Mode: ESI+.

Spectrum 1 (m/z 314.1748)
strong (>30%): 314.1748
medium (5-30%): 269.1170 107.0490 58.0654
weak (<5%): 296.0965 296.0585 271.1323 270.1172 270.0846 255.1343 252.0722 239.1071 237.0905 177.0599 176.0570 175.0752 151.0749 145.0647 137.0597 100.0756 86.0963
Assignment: Putatively Lotusine (C19H24NO3, [M]+): COc1cc2c(cc1O)CC[N+](C)(C)C2Cc1ccc(O)cc1 The spectrum does not separate it from Magnocurarine (COc1cc2c(cc1O)C(Cc1ccc(O)cc1)[N+](C)(C)CC2). (Isoquinolines and derivatives). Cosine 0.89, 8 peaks. Eluted at 525 s.
Assigned peaks: 58.0654 C3H8N+; 107.0490 C7H7O+; 137.0597 C8H9O2+ loss of C11H15NO; 145.0647 C10H9O+ loss of C9H15NO2; 175.0752 C11H11O2+ loss of C8H13NO; 237.0905 C16H13O2+ loss of C3H11NO; 269.1170 C17H17O3+ loss of C2H7N; 271.1323 C17H19O3+ loss of C2H5N; 314.1748 C19H24NO3+ precursor

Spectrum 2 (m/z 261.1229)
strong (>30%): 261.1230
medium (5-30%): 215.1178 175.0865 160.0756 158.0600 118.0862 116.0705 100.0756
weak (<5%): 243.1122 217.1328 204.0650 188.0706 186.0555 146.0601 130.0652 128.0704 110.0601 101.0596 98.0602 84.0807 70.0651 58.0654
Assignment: Ion C14H17N2O3+, likely [M+H]+ of C14H16N2O3; structure open. Eluted at 522 s.
Assigned peaks: 58.0654 C3H8N+; 70.0651 C4H8N+ loss of C10H9NO3; 84.0807 C5H10N+ loss of C9H7NO3; 98.0602 C5H8NO+ loss of C9H9NO2; 100.0756 C5H10NO+ loss of C9H7NO2; 101.0596 C5H9O2+ loss of C9H8N2O; 110.0601 C6H8NO+ loss of C8H9NO2; 116.0705 C5H10NO2+ loss of C9H7NO; 118.0862 C5H12NO2+ loss of C9H5NO; 128.0704 C6H10NO2+ loss of C8H7NO; 130.0652 C9H8N+ loss of C5H9NO3; 146.0601 C9H8NO+ loss of C5H9NO2; 158.0600 C10H8NO+ loss of C4H9NO2; 160.0756 C10H10NO+ loss of C4H7NO2; 175.0865 C10H11N2O+ loss of C4H6O2; 186.0555 C11H8NO2+ loss of C3H9NO; 188.0706 C11H10NO2+ loss of C3H7NO; 204.0650 C11H10NO3+ loss of C3H7N; 215.1178 C13H15N2O+ loss of CH2O2; 217.1328 C13H17N2O+ loss of CO2; 243.1122 C14H15N2O2+ loss of H2O; 261.1230 C14H17N2O3+ precursor
Ranked candidates for C14H16N2O3 [M+H]+: CC1(C)NC(C(=O)O)CC12C(=O)Nc1ccccc12 (in silico): 7%; CCC1NC(C(=O)O)CC12C(=O)Nc1ccccc12 (in silico): 3%; other: 90%

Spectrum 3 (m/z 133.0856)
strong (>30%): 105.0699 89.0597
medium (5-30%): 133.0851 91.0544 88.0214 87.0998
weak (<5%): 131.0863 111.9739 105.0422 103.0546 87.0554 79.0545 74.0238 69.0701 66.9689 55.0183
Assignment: The ion is C6H13O3+. May be an in-source fragment. Eluted at 530 s.
Assigned peaks: 89.0597 C4H9O2+ loss of C2H4O; 133.0851 C6H13O3+ precursor

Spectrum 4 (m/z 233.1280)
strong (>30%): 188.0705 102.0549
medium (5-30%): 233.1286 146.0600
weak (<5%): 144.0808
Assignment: Ion C13H17N2O2+, likely [M+H]+ of C13H16N2O2; structure open. Class: Indoles and derivatives. Eluted at 525 s.
Assigned peaks: 102.0549 C4H8NO2+ loss of C9H9N; 146.0600 C9H8NO+ loss of C4H9NO; 188.0705 C11H10NO2+ loss of C2H7N; 233.1286 C13H17N2O2+ precursor
Ranked candidates for C13H16N2O2 [M+H]+: 2-(dimethylamino)-3-(1H-indol-3-yl)propanoic acid, CN(C)C(Cc1c[nH]c2ccccc12)C(=O)O: 13%; other: 87%

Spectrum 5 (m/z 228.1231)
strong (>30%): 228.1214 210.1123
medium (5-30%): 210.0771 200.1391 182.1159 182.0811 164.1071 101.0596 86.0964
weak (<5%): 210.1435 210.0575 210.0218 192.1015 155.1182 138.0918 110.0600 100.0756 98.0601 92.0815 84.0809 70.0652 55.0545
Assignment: Ion C11H18NO4+, likely [M+H]+ of C11H17NO4; structure open. Eluted at 513 s.
Assigned peaks: 86.0964 C5H12N+ loss of C6H6O4; 98.0601 C5H8NO+ loss of C6H10O3; 100.0756 C5H10NO+ loss of C6H8O3; 101.0596 C5H9O2+ loss of C6H9NO2; 164.1071 C10H14NO+ loss of CH2O2 + H2O; 182.0811 C9H12NO3+ loss of C2H6O; 192.1015 C11H14NO2+ loss of 2 H2O; 210.1123 C11H16NO3+ loss of H2O; 228.1214 C11H18NO4+ precursor

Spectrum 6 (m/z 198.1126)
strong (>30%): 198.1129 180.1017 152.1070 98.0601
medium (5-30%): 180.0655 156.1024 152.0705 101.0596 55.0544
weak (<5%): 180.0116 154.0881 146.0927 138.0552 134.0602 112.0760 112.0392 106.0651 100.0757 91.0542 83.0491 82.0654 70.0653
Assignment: The ion is C10H16NO3+. Eluted at 510 s.
Assigned peaks: 55.0544 C4H7+ loss of C6H9NO3; 70.0653 C4H8N+ loss of C6H8O3; 83.0491 C5H7O+ loss of C5H9NO2; 98.0601 C5H8NO+ loss of C5H8O2; 101.0596 C5H9O2+ loss of C5H7NO; 112.0392 C5H6NO2+ loss of C5H10O; 134.0602 C8H8NO+ loss of C2H8O2; 152.0705 C8H10NO2+ loss of C2H6O; 152.1070 C9H14NO+ loss of CH2O2; 156.1024 C8H14NO2+ loss of C2H2O; 180.1017 C10H14NO2+ loss of H2O; 198.1129 C10H16NO3+ precursor
Ranked candidates for C10H15NO3 [M+H]+: 5-(pent-4-ynoylamino)pentanoic acid, C#CCCC(=O)NCCCCC(=O)O: 24%; other: 76%

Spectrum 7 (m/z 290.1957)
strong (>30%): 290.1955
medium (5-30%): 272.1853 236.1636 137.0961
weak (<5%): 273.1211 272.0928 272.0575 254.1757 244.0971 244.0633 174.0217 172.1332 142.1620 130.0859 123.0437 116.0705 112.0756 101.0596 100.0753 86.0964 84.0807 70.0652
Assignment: Ion C14H28NO5+, likely [M+H]+ of C14H27NO5; structure open. Eluted at 523 s.
Assigned peaks: 70.0652 C4H8N+; 84.0807 C5H10N+; 86.0964 C5H12N+; 100.0753 C5H10NO+ loss of C9H18O4; 101.0596 C5H9O2+ loss of C9H19NO3; 112.0756 C6H10NO+ loss of C8H18O4; 116.0705 C5H10NO2+ loss of C9H18O3; 123.0437 C7H7O2+ loss of C7H21NO3; 130.0859 C6H12NO2+ loss of C8H16O3; 137.0961 C9H13O+ loss of C5H15NO4; 172.1332 C9H18NO2+ loss of C5H10O3; 236.1636 C14H22NO2+ loss of 3 H2O; 254.1757 C14H24NO3+ loss of 2 H2O; 272.1853 C14H26NO4+ loss of H2O; 290.1955 C14H28NO5+ precursor

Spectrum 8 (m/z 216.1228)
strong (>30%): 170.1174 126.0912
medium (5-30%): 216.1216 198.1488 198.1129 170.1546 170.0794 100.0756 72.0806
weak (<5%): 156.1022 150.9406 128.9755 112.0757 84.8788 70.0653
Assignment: Ion C10H18NO4+, likely [M+H]+ of C10H17NO4; structure open. Class: Carboxylic acids and derivatives. Eluted at 530 s.
Assigned peaks: 72.0806 C4H10N+ loss of C6H8O4; 100.0756 C5H10NO+ loss of C5H8O3; 126.0912 C7H12NO+ loss of C3H6O3; 156.1022 C8H14NO2+ loss of C2H4O2; 170.1174 C9H16NO2+ loss of CH2O2; 198.1129 C10H16NO3+ loss of H2O; 216.1216 C10H18NO4+ precursor

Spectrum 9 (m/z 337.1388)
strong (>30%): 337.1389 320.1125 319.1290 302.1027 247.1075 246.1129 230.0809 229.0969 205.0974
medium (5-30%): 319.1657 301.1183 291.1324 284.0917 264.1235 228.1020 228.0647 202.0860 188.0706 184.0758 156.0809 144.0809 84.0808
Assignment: Ion C16H21N2O6+, likely [M+H]+ of C16H20N2O6; structure open. Eluted at 511 s.
Assigned peaks: 84.0808 C5H10N+; 144.0809 C10H10N+ loss of C6H11NO6; 156.0809 C11H10N+ loss of C5H11NO6; 184.0758 C12H10NO+ loss of C4H11NO5; 188.0706 C11H10NO2+ loss of C5H11NO4; 202.0860 C12H12NO2+ loss of C4H9NO4; 205.0974 C11H13N2O2+ loss of C5H8O4; 228.0647 C13H10NO3+ loss of C3H11NO3; 228.1020 C14H14NO2+ loss of C2H7NO4; 229.0969 C13H13N2O2+ loss of C3H8O4; 230.0809 C13H12NO3+ loss of C3H9NO3; 246.1129 C14H16NO3+ loss of C2H5NO3; 247.1075 C13H15N2O3+ loss of C3H6O3; 264.1235 C14H18NO4+ loss of C2H3NO2; 284.0917 C16H14NO4+ loss of 2 H2O + NH3; 301.1183 C16H17N2O4+ loss of 2 H2O; 302.1027 C16H16NO5+ loss of H2O + NH3; 319.1290 C16H19N2O5+ loss of H2O; 320.1125 C16H18NO6+ loss of NH3; 337.1389 C16H21N2O6+ precursor
Ranked candidates for C16H20N2O6 [M+H]+: NC(Cc1c(C2OCC(O)C(O)C2O)[nH]c2ccccc12)C(=O)O: 13%; NC(Cc1cn(C2OC(CO)C(O)C2O)c2ccccc12)C(=O)O (in silico): 6%; NC(Cc1cn(C2OCC(O)C(O)C2O)c2ccccc12)C(=O)O: 4%; NC(Cc1c(C2OC(CO)C(O)C2O)[nH]c2ccccc12)C(=O)O (in silico): 4%; other: 73%

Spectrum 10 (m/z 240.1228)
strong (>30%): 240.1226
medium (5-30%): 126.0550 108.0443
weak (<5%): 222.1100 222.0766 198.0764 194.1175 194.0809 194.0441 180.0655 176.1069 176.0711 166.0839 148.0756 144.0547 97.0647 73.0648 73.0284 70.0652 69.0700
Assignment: The ion is C12H18NO4+. Eluted at 512 s.
Assigned peaks: 69.0700 C5H9+ loss of C7H9NO4; 70.0652 C4H8N+ loss of C8H10O4; 73.0284 C3H5O2+ loss of C9H13NO2; 73.0648 C4H9O+ loss of C8H9NO3; 97.0647 C6H9O+ loss of C6H9NO3; 108.0443 C6H6NO+ loss of C6H12O3; 126.0550 C6H8NO2+ loss of C6H10O2; 148.0756 C9H10NO+ loss of C3H8O3; 176.1069 C11H14NO+ loss of CH2O2 + H2O; 180.0655 C9H10NO3+ loss of C3H8O; 194.0809 C10H12NO3+ loss of C2H6O; 194.1175 C11H16NO2+ loss of CH2O2; 198.0764 C9H12NO4+ loss of C3H6; 240.1226 C12H18NO4+ precursor

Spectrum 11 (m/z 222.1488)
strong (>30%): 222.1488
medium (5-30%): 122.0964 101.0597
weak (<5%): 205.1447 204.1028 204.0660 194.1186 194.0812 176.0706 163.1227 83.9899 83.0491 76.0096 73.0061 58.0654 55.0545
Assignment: The ion is C13H20NO2+. Eluted at 513 s.
Assigned peaks: 55.0545 C4H7+ loss of C9H13NO2; 83.0491 C5H7O+ loss of C8H13NO; 101.0597 C5H9O2+ loss of C8H11N; 122.0964 C8H12N+ loss of C5H8O2; 222.1488 C13H20NO2+ precursor
Ranked candidates for C13H20NO2 [M]+: Cc1cc(C)[n+](CCCCC(=O)O)c(C)c1 (in silico): 14%; other: 86%

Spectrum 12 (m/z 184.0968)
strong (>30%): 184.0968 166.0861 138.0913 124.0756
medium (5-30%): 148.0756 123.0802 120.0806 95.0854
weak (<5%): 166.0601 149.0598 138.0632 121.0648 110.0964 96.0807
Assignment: Ion C9H14NO3+, likely [M+H]+ of C9H13NO3; structure open. Eluted at 520 s.
Assigned peaks: 95.0854 C7H11+ loss of C2H3NO3; 110.0964 C7H12N+ loss of C2H2O3; 120.0806 C8H10N+ loss of CH2O2 + H2O; 121.0648 C8H9O+ loss of CH5NO2; 123.0802 C8H11O+ loss of CH3NO2; 124.0756 C7H10NO+ loss of C2H4O2; 138.0913 C8H12NO+ loss of CH2O2; 148.0756 C9H10NO+ loss of 2 H2O; 166.0861 C9H12NO2+ loss of H2O; 184.0968 C9H14NO3+ precursor

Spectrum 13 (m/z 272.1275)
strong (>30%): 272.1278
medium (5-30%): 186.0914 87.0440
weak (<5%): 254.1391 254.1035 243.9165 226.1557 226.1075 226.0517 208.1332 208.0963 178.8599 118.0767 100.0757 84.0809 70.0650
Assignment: The ion is C16H18NO3+. Eluted at 518 s.
Assigned peaks: 87.0440 C4H7O2+ loss of C12H11NO; 186.0914 C12H12NO+ loss of C4H6O2; 208.0963 C11H14NO3+ loss of C5H4; 272.1278 C16H18NO3+ precursor

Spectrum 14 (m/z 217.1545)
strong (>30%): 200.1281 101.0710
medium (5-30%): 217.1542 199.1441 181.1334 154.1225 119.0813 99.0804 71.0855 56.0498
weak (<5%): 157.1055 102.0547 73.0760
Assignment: Ion C10H21N2O3+, likely [M+H]+ of C10H20N2O3; structure open. Class: Carboxylic acids and derivatives. Eluted at 511 s.
Assigned peaks: 56.0498 C3H6N+ loss of C7H15NO3; 71.0855 C5H11+ loss of C5H10N2O3; 99.0804 C6H11O+ loss of C4H10N2O2; 101.0710 C4H9N2O+ loss of C6H12O2; 119.0813 C4H11N2O2+ loss of C6H10O; 154.1225 C9H16NO+ loss of CH5NO2; 181.1334 C10H17N2O+ loss of 2 H2O; 199.1441 C10H19N2O2+ loss of H2O; 200.1281 C10H18NO3+ loss of NH3; 217.1542 C10H21N2O3+ precursor
Ranked candidates for C10H20N2O3 [M+H]+: CCCCCC(=O)NC(CCN)C(=O)O (in silico): 22%; other: 78%

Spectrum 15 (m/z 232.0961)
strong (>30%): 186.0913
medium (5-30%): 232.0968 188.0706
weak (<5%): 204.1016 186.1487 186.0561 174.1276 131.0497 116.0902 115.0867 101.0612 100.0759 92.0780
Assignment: The ion is C13H14NO3+. Class: Carboxylic acids and derivatives. Eluted at 521 s.
Assigned peaks: 186.0913 C12H12NO+ loss of CH2O2; 188.0706 C11H10NO2+ loss of C2H4O; 204.1016 C12H14NO2+ loss of CO; 232.0968 C13H14NO3+ precursor
Ranked candidates for C13H13NO3 [M+H]+: 2-(furan-2-ylamino)-3-phenylpropanoic acid, O=C(O)C(Cc1ccccc1)Nc1ccco1: 8%; O=C(O)C(Cc1ccccc1)N1CC=CC1=O (in silico): 4%; other: 88%

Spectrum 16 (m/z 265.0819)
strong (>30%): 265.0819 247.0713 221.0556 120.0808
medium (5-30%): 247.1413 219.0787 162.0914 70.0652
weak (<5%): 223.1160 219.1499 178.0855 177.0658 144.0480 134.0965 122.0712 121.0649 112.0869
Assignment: Ion C12H13N2O5+, likely [M+H]+ of C12H12N2O5; structure open. Eluted at 516 s.
Assigned peaks: 70.0652 C4H8N+ loss of C8H5NO5; 120.0808 C8H10N+ loss of C4H3NO5; 162.0914 C10H12NO+ loss of C2HNO4; 221.0556 C10H9N2O4+ loss of C2H4O; 247.0713 C12H11N2O4+ loss of H2O; 265.0819 C12H13N2O5+ precursor

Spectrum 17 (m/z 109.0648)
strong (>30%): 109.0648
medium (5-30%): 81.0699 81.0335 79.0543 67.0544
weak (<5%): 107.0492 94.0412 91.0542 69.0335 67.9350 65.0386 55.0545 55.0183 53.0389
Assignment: Ion C7H9O+, likely [M+H]+ of C7H8O; structure open. Eluted at 517 s.
Assigned peaks: 53.0389 C4H5+ loss of C3H4O; 55.0183 C3H3O+ loss of C4H6; 55.0545 C4H7+ loss of C3H2O; 65.0386 C5H5+ loss of C2H4O; 67.0544 C5H7+ loss of C2H2O; 69.0335 C4H5O+ loss of C3H4; 79.0543 C6H7+ loss of CH2O; 81.0335 C5H5O+ loss of C2H4; 81.0699 C6H9+ loss of CO; 91.0542 C7H7+ loss of H2O; 94.0412 C6H6O+•; 109.0648 C7H9O+ precursor

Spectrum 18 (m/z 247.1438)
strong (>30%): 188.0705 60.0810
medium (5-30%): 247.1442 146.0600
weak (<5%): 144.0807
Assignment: Hypaphorine, C[N+](C)(C)C(Cc1c[nH]c2ccccc12)C(=O)O; C14H19N2O2, [M]+. No standard was run. Class: Carboxylic acids and derivatives. Eluted at 525 s.
Assigned peaks: 60.0810 C3H10N+ protonated trimethylamine; 146.0600 C9H8NO+ loss of C5H11NO; 188.0705 C11H10NO2+ from *C(Cc1c[nH]c2ccccc12)C(=O)O; 247.1442 C14H19N2O2+ precursor
Ranked candidates for C14H19N2O2 [M]+: Hypaphorine, C[N+](C)(C)C(Cc1c[nH]c2ccccc12)C(=O)O: 90%; other: 10%

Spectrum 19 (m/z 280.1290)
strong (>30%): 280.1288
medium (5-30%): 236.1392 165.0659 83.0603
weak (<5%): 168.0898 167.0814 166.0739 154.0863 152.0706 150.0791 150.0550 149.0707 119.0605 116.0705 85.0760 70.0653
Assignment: Formula C13H17N3O4 ([M+H]+), rings plus double bonds: 7. No structure assigned. Eluted at 519 s.
Assigned peaks: 83.0603 C4H7N2+ loss of C9H11NO4; 149.0707 C8H9N2O+ loss of C5H9NO3; 150.0550 C8H8NO2+ loss of C5H10N2O2; 152.0706 C8H10NO2+ loss of C5H8N2O2; 154.0863 C8H12NO2+ loss of C5H6N2O2; 165.0659 C8H9N2O2+ loss of C5H9NO2; 167.0814 C8H11N2O2+ loss of C5H7NO2; 236.1392 C12H18N3O2+ loss of CO2; 280.1288 C13H18N3O4+ precursor

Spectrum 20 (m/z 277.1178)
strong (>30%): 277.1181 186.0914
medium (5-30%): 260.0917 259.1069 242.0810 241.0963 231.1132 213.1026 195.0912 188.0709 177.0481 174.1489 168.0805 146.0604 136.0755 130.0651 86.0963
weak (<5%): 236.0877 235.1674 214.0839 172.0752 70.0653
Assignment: Ion C14H17N2O4+, likely [M+H]+ of C14H16N2O4; structure open. Eluted at 524 s.
Assigned peaks: 70.0653 C4H8N+; 86.0963 C5H12N+ loss of C9H5NO4; 130.0651 C9H8N+ loss of C5H9NO4; 136.0755 C8H10NO+ loss of C6H7NO3; 146.0604 C9H8NO+ loss of C5H9NO3; 168.0805 C12H10N+ loss of C2H7NO4; 172.0752 C11H10NO+ loss of C3H7NO3; 186.0914 C12H12NO+ loss of C2H5NO3; 188.0709 C11H10NO2+ loss of C3H7NO2; 195.0912 C13H11N2+ loss of CH6O4; 213.1026 C13H13N2O+ loss of CH2O2 + H2O; 231.1132 C13H15N2O2+ loss of CH2O2; 241.0963 C14H13N2O2+ loss of 2 H2O; 242.0810 C14H12NO3+ loss of H2O + NH3; 259.1069 C14H15N2O3+ loss of H2O; 260.0917 C14H14NO4+ loss of NH3; 277.1181 C14H17N2O4+ precursor

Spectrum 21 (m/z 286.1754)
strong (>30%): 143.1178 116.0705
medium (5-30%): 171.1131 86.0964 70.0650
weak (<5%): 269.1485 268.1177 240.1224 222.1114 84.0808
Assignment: Ion C13H24N3O4+, likely [M+H]+ of C13H23N3O4; structure open. Class: Carboxylic acids and derivatives. Eluted at 525 s.
Assigned peaks: 70.0650 C4H8N+; 86.0964 C5H12N+; 116.0705 C5H10NO2+ loss of C8H14N2O2; 143.1178 C7H15N2O+ loss of C6H9NO3; 171.1131 C8H15N2O2+ loss of C5H9NO2
Ranked candidates for C13H23N3O4 [M+H]+: Gly-Leu-Pro, CC(C)CC(NC(=O)CN)C(=O)N1CCCC1C(=O)O: 14%; Ala-Val-Pro, CC(N)C(=O)NC(C(=O)N1CCCC1C(=O)O)C(C)C: 9%; Gly-Ile-Pro, CCC(C)C(NC(=O)CN)C(=O)N1CCCC1C(=O)O: 6%; CC(C)CC(N)C(=O)NCC(=O)N1CCCC1C(=O)O: 6%; Val-Ala-Pro, CC(NC(=O)C(N)C(C)C)C(=O)N1CCCC1C(=O)O: 3%; other: 62%

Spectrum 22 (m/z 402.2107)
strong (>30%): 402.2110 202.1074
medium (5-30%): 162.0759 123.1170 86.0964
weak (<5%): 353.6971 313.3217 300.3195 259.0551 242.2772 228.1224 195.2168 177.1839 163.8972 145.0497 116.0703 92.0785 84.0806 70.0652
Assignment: Ion C19H32NO8+, likely [M+H]+ of C19H31NO8; structure open. Class: Carboxylic acids and derivatives. Eluted at 518 s.
Assigned peaks: 86.0964 C5H12N+; 116.0703 C5H10NO2+; 123.1170 C9H15+; 162.0759 C6H12NO4+; 202.1074 C9H16NO4+; 228.1224 C11H18NO4+ loss of C8H14O4; 402.2110 C19H32NO8+ precursor
Ranked candidates for C19H31NO8 [M+H]+: CC1(C)CC(OC(=O)CCC(=O)O)CC(C)(C)N1CCOC(=O)CCC(=O)O (in silico): 22%; other: 78%

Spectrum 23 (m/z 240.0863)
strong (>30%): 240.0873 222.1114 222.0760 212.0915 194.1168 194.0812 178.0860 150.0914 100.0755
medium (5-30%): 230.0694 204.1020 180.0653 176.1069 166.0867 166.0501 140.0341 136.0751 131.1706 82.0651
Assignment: The ion is C11H14NO5+. Class: Carboxylic acids and derivatives. Eluted at 528 s.
Assigned peaks: 82.0651 C5H8N+ loss of C6H6O5; 100.0755 C5H10NO+ loss of C6H4O4; 136.0751 C8H10NO+ loss of C3H4O4; 140.0341 C6H6NO3+ loss of C5H8O2; 150.0914 C9H12NO+ loss of C2H2O4; 166.0501 C8H8NO3+ loss of C3H6O2; 166.0867 C9H12NO2+ loss of C2H2O3; 178.0860 C10H12NO2+ loss of CH2O3; 180.0653 C9H10NO3+ loss of C2H4O2; 194.0812 C10H12NO3+ loss of CH2O2; 212.0915 C10H14NO4+ loss of CO; 222.0760 C11H12NO4+ loss of H2O; 240.0873 C11H14NO5+ precursor
Ranked candidates for C11H13NO5 [M+H]+: 3-methyl-2-[(6-oxopyran-3-carbonyl)amino]butanoic acid, CC(C)C(NC(=O)c1ccc(=O)oc1)C(=O)O: 10%; other: 90%

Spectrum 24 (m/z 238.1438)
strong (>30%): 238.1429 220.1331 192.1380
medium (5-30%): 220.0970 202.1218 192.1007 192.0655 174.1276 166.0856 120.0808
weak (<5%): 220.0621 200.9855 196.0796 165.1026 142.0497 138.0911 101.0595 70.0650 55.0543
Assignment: Ion C13H20NO3+, likely [M+H]+ of C13H19NO3; structure open. Class: Carboxylic acids and derivatives. Eluted at 518 s.
Assigned peaks: 55.0543 C4H7+ loss of C9H13NO3; 70.0650 C4H8N+ loss of C9H12O3; 101.0595 C5H9O2+ loss of C8H11NO; 120.0808 C8H10N+ loss of C5H10O3; 138.0911 C8H12NO+ loss of C5H8O2; 142.0497 C6H8NO3+ loss of C7H12; 166.0856 C9H12NO2+ loss of C4H8O; 174.1276 C12H16N+ loss of CH2O2 + H2O; 192.1380 C12H18NO+ loss of CH2O2; 202.1218 C13H16NO+ loss of 2 H2O; 220.1331 C13H18NO2+ loss of H2O; 238.1429 C13H20NO3+ precursor
Ranked candidates for C13H19NO3 [M+H]+: CC(O)C(C)NC(Cc1ccccc1)C(=O)O (in silico): 11%; other: 89%

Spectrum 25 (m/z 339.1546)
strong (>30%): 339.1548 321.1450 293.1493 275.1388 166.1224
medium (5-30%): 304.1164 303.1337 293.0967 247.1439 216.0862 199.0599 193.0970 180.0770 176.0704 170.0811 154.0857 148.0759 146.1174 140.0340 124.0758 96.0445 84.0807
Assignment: Ion C16H23N2O6+, likely [M+H]+ of C16H22N2O6; structure open. Class: Carboxylic acids and derivatives. Eluted at 528 s.
Assigned peaks: 84.0807 C5H10N+; 96.0445 C5H6NO+; 124.0758 C7H10NO+; 140.0340 C6H6NO3+ loss of C10H17NO3; 146.1174 C7H16NO2+ loss of C9H7NO4; 148.0759 C9H10NO+ loss of C7H13NO5; 154.0857 C8H12NO2+ loss of C8H11NO4; 166.1224 C10H16NO+ loss of C6H7NO5; 170.0811 C8H12NO3+ loss of C8H11NO3; 176.0704 C10H10NO2+ loss of C6H13NO4; 193.0970 C10H13N2O2+ loss of C6H10O4; 199.0599 C9H11O5+ loss of C7H12N2O; 216.0862 C9H14NO5+ loss of C7H9NO; 247.1439 C14H19N2O2+ loss of C2H4O4; 275.1388 C15H19N2O3+ loss of CH2O2 + H2O; 293.1493 C15H21N2O4+ loss of CH2O2; 303.1337 C16H19N2O4+ loss of 2 H2O; 321.1450 C16H21N2O5+ loss of H2O; 339.1548 C16H23N2O6+ precursor

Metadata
Sample origin: Homo sapiens
Method: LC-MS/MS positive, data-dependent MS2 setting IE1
Treatment: vegan diet
Extract: wet
Material: stool
Dataset: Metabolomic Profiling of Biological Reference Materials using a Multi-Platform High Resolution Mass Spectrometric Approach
